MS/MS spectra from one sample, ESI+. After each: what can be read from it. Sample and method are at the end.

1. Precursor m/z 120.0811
large [10-100%]: 77.0386 [C6H5+ loss of C2H5N]	91.0540 [C7H7+ loss of CH3N]	93.0696 [C7H9+ loss of HCN]	103.0541 [C8H7+ loss of NH3]	120.0806 [C8H10N+ precursor] | small [0-10%]: 42.0344	51.0231	118.0650
ID: The ion is C8H10N+. (p = 1.00). Observed at 13.2 min.

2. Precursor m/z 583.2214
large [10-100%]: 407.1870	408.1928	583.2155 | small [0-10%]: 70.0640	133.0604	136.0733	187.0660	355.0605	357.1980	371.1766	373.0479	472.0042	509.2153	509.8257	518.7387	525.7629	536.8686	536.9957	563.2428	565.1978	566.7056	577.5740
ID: No annotation. Observed at 12.8 min.

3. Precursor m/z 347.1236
large [10-100%]: 138.0545 [C7H8NO2+]	164.0685	182.0783	190.0490 [C10H8NO3+]	226.0863 [C14H12NO2+]	240.0999 [C12H16O5+•]	241.0977 [C14H13N2O2+]	256.0952 [C15H14NO3+ loss of C2H5NO3]	267.1079	268.0950 [C16H14NO3+ loss of CH5NO3]	269.0912 [C15H13N2O3+ loss of C2H6O3]	273.1221 [C15H17N2O3+ loss of C2H2O3]	283.1036 [C13H17NO6+•]	284.0899 [C16H14NO4+ loss of CH5NO2]	286.1061 [C16H16NO4+ loss of CH3NO2]	287.1018 [C15H15N2O4+ loss of C2H4O2]	301.1169 [C16H17N2O4+ loss of CH2O2]	311.0992	315.1309	319.1277 [C16H19N2O5+ loss of CO]	329.1432	347.1237 [C17H19N2O6+ precursor]
ID: C17H19N2O6+; most likely C17H18N2O6 as [M+H]+. No structure assigned. (p = 0.91). Observed at 12.8 min.
Chance of each structure for C17H18N2O6 [M+H]+: O=Cc1cc(CCC(=O)O)c(Cc2[nH]c(C=O)cc2CCC(=O)O)[nH]1 (20%); Miraxanthin V, O=C(O)C1=CC(=CC=NCCc2ccc(O)c(O)c2)CC(C(=O)O)N1 (8%); other (72%)

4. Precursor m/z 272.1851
large [10-100%]: 60.0811 [C3H10N+]	83.0855 [C6H11+]	85.0286 [C4H5O2+]	272.1842 [C14H26NO4+ precursor] | small [0-10%]: 70.0653 [C4H8N+]	129.0906	164.8721	213.1094	255.1130
ID: The ion is C14H26NO4+. Likely class: Fatty Acyls. (p = 1.00). Observed at 12.7 min.

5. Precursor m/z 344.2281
large [10-100%]: 45.0341 [C2H5O+]	89.0599 [C4H9O2+ (*CCOCCO)]	133.0860 [C6H13O3+ (*CCOCCOCCO)] | small [0-10%]: 177.1114 [C8H17O4+ (*CCOCCOCCOCCO)]	327.2007 [C14H31O8+ loss of NH3]
ID: C14H30O8, seen as [M+NH4]+; assigned to heptaethylene glycol, OCCOCCOCCOCCOCCOCCOCCO. (p = 0.96). Observed at 12.2 min.
Chance of each structure for C14H30O8 [M+NH4]+: heptaethylene glycol, OCCOCCOCCOCCOCCOCCOCCO (96%); other (4%)

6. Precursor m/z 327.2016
large [10-100%]: 45.0341 [C2H5O+]	89.0599 [C4H9O2+ (*CCOCCO)]	133.0858 [C6H13O3+ (*CCOCCOCCO)]
ID: C14H30O8, seen as [M+H]+; assigned to heptaethylene glycol, OCCOCCOCCOCCOCCOCCOCCO. (p = 0.92). Observed at 12.2 min.
Chance of each structure for C14H30O8 [M+H]+: heptaethylene glycol, OCCOCCOCCOCCOCCOCCOCCO (92%); other (8%)

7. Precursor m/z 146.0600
large [10-100%]: 91.0545 [C7H7+ loss of C2HNO]	117.0574 [C8H7N+•]	118.0652 [C8H8N+ loss of CO] | small [0-10%]: 57.9354	128.0494 [C9H6N+ loss of H2O]
ID: The ion is C9H8NO+. (p = 1.00). Observed at 12.5 min.

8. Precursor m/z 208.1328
large [10-100%]: 106.0654 [C7H8N+]	107.0728 [C7H9N+•]	120.0813 [C8H10N+ loss of C4H8O2]	162.1273 [C11H16N+ loss of CH2O2] | small [0-10%]: 148.0751 [C9H10NO+ loss of C3H8O]	165.0212	190.1225 [C12H16NO+ loss of H2O]	208.1315 [C12H18NO2+ precursor]
ID: The ion is C12H18NO2+. (p = 1.00). Observed at 12.9 min.

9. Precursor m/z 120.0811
large [10-100%]: 77.0386 [C6H5+ loss of C2H5N]	91.0540 [C7H7+ loss of CH3N]	103.0543 [C8H7+ loss of NH3]	120.0807 [C8H10N+ precursor] | small [0-10%]: 55.9349	65.0384 [C5H5+ loss of C3H5N]	92.0497	93.0699 [C7H9+ loss of HCN]
ID: The ion is C8H10N+. (p = 1.00). Observed at 12.6 min.

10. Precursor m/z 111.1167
large [10-100%]: 41.0391 [C3H5+ loss of C5H10]	43.0178	55.0539 [C4H7+ loss of C4H8]	66.9849	67.0538 [C5H7+ loss of C3H8]	69.0696 [C5H9+ loss of C3H6]	69.9825	83.0605 | small [0-10%]: 43.0544 [C3H7+ loss of C5H8]	44.9791	55.0027	55.0154	55.9339	57.0694 [C4H9+ loss of C4H6]	69.0451	69.9333	70.0293	70.9418	78.0447	80.9657	84.0659	94.0478
ID: The ion is C8H15+. May be an in-source fragment. (p = 0.90). Observed at 13.1 min.

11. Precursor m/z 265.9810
large [10-100%]: 117.0572 [C8H7N+•]	143.0723 [C10H9N+•]	223.9696 [C9H7BrNO+ loss of C2H2O] | small [0-10%]: 145.0516	169.0515	187.0616	195.9746 [C8H7BrN+ loss of C3H2O2]	220.9828	265.9798 [C11H9BrNO2+ precursor]
ID: Tentative composition C11H9BrNO2+. (p = 0.79). Observed at 12.3 min.

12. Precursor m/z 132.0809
large [10-100%]: 67.9349	105.0695 [C8H9+ loss of HCN]	115.0542 [C9H7+ loss of NH3]	117.0572 [C8H7N+•]	130.0646	132.0804 [C9H10N+ precursor] | small [0-10%]: 42.0347 [C2H4N+ loss of C7H6]	46.9877	62.9818	77.0384 [C6H5+ loss of C3H5N]	86.0964	90.0456	90.9767	103.0539 [C8H7+ loss of CH3N]	104.0495 [C7H6N+ loss of C2H4]
ID: The ion is C9H10N+. May be an in-source fragment. (p = 1.00). Observed at 12.2 min.

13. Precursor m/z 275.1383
large [10-100%]: 84.0808 [C5H10N+]	102.0912 [C5H12NO+]	130.0662	130.0854 [C6H12NO2+]	172.1115 [C12H14N+]	229.1326 [C14H17N2O+ loss of CH2O2]	257.1265 | small [0-10%]: 55.0553	67.0540 [C5H7+]	85.0294	127.8615	158.0601 [C10H8NO+]	169.0735	173.1141	211.1211
ID: C15H19N2O3+; most likely C15H18N2O3 as [M+H]+. No structure assigned. (p = 0.95). Observed at 13.2 min.
Chance of each structure for C15H18N2O3 [M+H]+: CC(C)C(NCC(=O)c1c[nH]c2ccccc12)C(=O)O (in silico) (12%); other (88%)

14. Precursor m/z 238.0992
large [10-100%]: 55.0544 [C4H7+]	71.0730	72.0812 [C4H10N+]	131.0725 [C9H9N+•]	132.0804 [C9H10N+]	139.0305 [C8H8Cl+ loss of C5H9NO]	166.0415 [C9H9ClN+ loss of C4H8O]	167.0252 [C9H8ClO+ loss of C4H9N]	167.0490 [C9H10ClN+•]	238.0983 [C13H17ClNO+ precursor] | small [0-10%]: 43.0183	56.0501 [C3H6N+]	70.0653 [C4H8N+]	73.0650 [C4H9O+]	103.0543 [C8H7+]	130.0648 [C9H8N+]	150.0221	168.0560	182.0352	184.0518 [C9H11ClNO+ loss of C4H6]	220.0880 [C13H15ClN+ loss of H2O]
ID: The ion is C13H17ClNO+. (p = 1.00). Observed at 13.3 min.

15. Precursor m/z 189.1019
large [10-100%]: 56.0496 [C3H6N+]	58.0655 [C3H8N+]	104.0490 [C7H6N+ loss of C4H7NO]	147.0909 [C9H11N2+ loss of C2H2O]	189.1016 [C11H13N2O+ precursor] | small [0-10%]: 42.0341	44.0501	91.0539 [C7H7+ loss of C4H6N2O]	96.0681	98.0602 [C5H8NO+ loss of C6H5N]	106.0655 [C7H8N+ loss of C4H5NO]	118.0652 [C8H8N+ loss of C3H5NO]	120.0803 [C8H10N+ loss of C3H3NO]	130.0645 [C9H8N+ loss of C2H5NO]	131.0716	132.0789	144.0798 [C10H10N+ loss of CH3NO]	145.0129	145.0669	146.0839 [C9H10N2+•]	161.1069 [C10H13N2+ loss of CO]	174.0792 [C10H10N2O+•]
ID: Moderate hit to Antipyrine, Cc1cc(=O)n(-c2ccccc2)n1C; C11H12N2O as [M+H]+. The formula is firmer than the structure. Observed at 12.6 min.

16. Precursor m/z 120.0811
large [10-100%]: 77.0387 [C6H5+ loss of C2H5N]	91.0545 [C7H7+ loss of CH3N]	103.0544 [C8H7+ loss of NH3]	120.0808 [C8H10N+ precursor] | small [0-10%]: 42.0347	55.9353	65.0393 [C5H5+ loss of C3H5N]	92.0498	93.0691 [C7H9+ loss of HCN]	118.0645
ID: The ion is C8H10N+. (p = 1.00). Observed at 12.6 min.

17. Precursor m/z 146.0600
large [10-100%]: 91.0542 [C7H7+ loss of C2HNO]	117.0577 [C8H7N+•]	118.0652 [C8H8N+ loss of CO] | small [0-10%]: 57.9353	146.0607 [C9H8NO+ precursor]
ID: The ion is C9H8NO+. (p = 1.00). Observed at 12.5 min.

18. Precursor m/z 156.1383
large [10-100%]: 41.0390 [C3H5+]	43.0548 [C3H7+]	44.0134 [CH2NO+]	55.0546 [C4H7+]	57.0702 [C4H9+ loss of C5H9NO]	58.0656 [C3H8N+ loss of C6H10O]	69.0700 [C5H9+ loss of C4H9NO]	71.0858 [C5H11+ loss of C4H7NO]	86.0597 [C4H8NO+ loss of C5H10]	86.0964 [C5H12N+ loss of C4H6O]	97.1008 [C7H13+ loss of C2H5NO]	100.0755 [C5H10NO+ loss of C4H8]	111.1173 [C8H15+ loss of CH3NO]	114.0912 [C6H12NO+ loss of C3H6]	156.1376 [C9H18NO+ precursor] | small [0-10%]: 52.9476	70.0643 [C4H8N+ loss of C5H10O]	72.0808 [C4H10N+ loss of C5H8O]	83.0488 [C5H7O+ loss of C4H11N]	83.0849 [C6H11+ loss of C3H7NO]	87.0666	97.0650 [C6H9O+ loss of C3H9N]
ID: The ion is C9H18NO+. (p = 1.00). Observed at 13.0 min.

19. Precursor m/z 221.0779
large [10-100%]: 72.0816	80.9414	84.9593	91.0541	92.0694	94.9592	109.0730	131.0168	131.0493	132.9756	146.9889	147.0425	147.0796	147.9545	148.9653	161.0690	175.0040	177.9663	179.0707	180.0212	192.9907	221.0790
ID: Unknown. Observed at 12.8 min.

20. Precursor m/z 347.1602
large [10-100%]: 70.0652 [C4H8N+]	255.1119 [C15H15N2O2+ loss of C3H8O3]	273.1224 [C15H17N2O3+ loss of C3H6O2]	274.1070 [C15H16NO4+ loss of C3H7NO]	287.1378 [C16H19N2O3+ loss of C2H4O2]	315.1330 [C17H19N2O4+ loss of CH4O]	329.1489 [C18H21N2O4+ loss of H2O]	347.1593 [C18H23N2O5+ precursor] | small [0-10%]: 84.0441 [C4H6NO+]	169.1342	227.1180	228.1006	256.0960 [C15H14NO3+ loss of C3H9NO2]	288.1263	316.1357
ID: The ion is C18H23N2O5+. (p = 0.99). Observed at 12.6 min.

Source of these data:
Organism: Homo sapiens
Instrument: 6545 Q-TOF LC/MS
Title: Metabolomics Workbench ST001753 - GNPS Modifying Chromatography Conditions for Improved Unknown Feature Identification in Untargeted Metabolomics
Keywords: GNPS
Repository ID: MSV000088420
